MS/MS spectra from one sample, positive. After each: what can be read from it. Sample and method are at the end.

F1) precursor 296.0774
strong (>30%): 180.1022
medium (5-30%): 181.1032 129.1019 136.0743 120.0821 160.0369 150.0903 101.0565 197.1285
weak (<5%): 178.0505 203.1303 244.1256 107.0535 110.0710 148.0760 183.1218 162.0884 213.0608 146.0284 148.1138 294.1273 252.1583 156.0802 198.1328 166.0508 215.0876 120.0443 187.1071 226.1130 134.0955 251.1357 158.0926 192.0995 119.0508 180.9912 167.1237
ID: Ion formula C13H14NO7+; adduct and structure open. This ion alone may not settle the call. Estimated probability 0.93. Observed at 179 s.
Fragment ions: 148.0760 C9H10NO+; 150.0903 C9H12NO+; 156.0802 C11H10N+; 166.0508 C8H8NO3+; 178.0505 C9H8NO3+; 180.1022 C10H14NO2+

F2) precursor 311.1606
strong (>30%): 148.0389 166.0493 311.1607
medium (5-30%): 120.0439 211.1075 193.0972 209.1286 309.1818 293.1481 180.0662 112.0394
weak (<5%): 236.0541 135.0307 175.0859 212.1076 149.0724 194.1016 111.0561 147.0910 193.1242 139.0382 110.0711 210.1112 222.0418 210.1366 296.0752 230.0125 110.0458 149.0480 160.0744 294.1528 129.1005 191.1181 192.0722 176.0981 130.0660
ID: Best ion formula, uncertain: C15H23N2O5+. Estimated probability 0.64. Observed at 180 s.
Fragment ions: 112.0394 C5H6NO2+; 120.0439 C7H6NO+; 148.0389 C8H6NO2+; 166.0493 C8H8NO3+; 180.0662 C9H10NO3+; 193.0972 C10H13N2O2+; 209.1286 C11H17N2O2+; 211.1075 C10H15N2O3+; 293.1481 C15H21N2O4+ loss of H2O; 311.1607 C15H23N2O5+ precursor

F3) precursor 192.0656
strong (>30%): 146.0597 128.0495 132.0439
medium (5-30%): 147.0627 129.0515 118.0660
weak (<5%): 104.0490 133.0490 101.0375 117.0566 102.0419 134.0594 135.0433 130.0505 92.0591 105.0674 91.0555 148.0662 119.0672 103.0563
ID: [M+H]+ of (2-oxo-2,3-dihydro-1H-indol-3-yl)acetic acid (C10H9NO3); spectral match. O=C(O)CC1C(O)=Nc2ccccc21. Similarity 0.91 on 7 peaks. Observed at 184 s.
Fragment ions: 101.0375 C8H5+ loss of C2H5NO3; 104.0490 C7H6N+ loss of C3H4O3; 118.0660 C8H8N+ loss of C2H2O3; 128.0495 C9H6N+ loss of CH2O2 + H2O; 132.0439 C8H6NO+ loss of C2H4O2; 146.0597 C9H8NO+ loss of CH2O2

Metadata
Species: Homo sapiens
Instrument: maXis
Study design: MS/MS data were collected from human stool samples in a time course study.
Sample metadata: method: maXis instrument, MS/MS; material: stool
Data set: Human Stool Study from Human Stool
